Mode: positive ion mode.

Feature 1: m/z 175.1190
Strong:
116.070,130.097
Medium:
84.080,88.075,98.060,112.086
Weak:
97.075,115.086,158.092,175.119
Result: C6H14N4O2, seen as [M+H]+; assigned to Arginine, NC(N)=NCCCC(N)C(=O)O. Likely class: Carboxylic acids and derivatives. Estimated probability 0.91. Eluted at 95 s.
Candidates for C6H14N4O2 [M+H]+, with the chance of each: 91% Arginine, NC(N)=NCCCC(N)C(=O)O | 9% something else
Peak formulas, by exact mass: 84.080: C5H10N+ (loss of CH5N3O2) | 88.075: C4H10NO+ (loss of C2H5N3O) | 97.075: C5H9N2+ (loss of CH6N2O2) | 98.060: C5H8NO+ (loss of CH7N3O) | 112.086: C5H10N3+ (loss of CH5NO2) | 115.086: C5H11N2O+ (loss of CH4N2O) | 116.070: C5H10NO2+ (*CCCC(N)C(=O)O) | 130.097: C5H12N3O+ (loss of CH3NO) | 158.092: C6H12N3O2+ (loss of NH3) | 175.119: C6H15N4O2+ (precursor)

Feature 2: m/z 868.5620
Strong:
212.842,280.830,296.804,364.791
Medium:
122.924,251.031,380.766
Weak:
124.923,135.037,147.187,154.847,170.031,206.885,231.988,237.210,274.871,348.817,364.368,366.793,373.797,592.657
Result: Not annotated. Eluted at 97 s.

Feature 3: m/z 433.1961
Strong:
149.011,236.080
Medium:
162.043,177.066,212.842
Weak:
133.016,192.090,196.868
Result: No confident match or formula. Eluted at 97 s.

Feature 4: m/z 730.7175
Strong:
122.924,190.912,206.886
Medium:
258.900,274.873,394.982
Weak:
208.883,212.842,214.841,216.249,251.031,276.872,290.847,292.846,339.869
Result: No annotation. Eluted at 98 s.

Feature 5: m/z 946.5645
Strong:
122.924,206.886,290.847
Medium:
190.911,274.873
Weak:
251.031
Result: Unknown. Eluted at 98 s.

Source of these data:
Organism: Sorghum bicolor
Instrument: Orbitrap Fusion
Study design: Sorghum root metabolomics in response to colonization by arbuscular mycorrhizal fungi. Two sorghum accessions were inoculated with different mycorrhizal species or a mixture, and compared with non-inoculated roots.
Material: root
Method: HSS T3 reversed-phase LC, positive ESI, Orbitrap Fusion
Strain: accession PI29
Project: Sorghum Root Metabolomics
Repository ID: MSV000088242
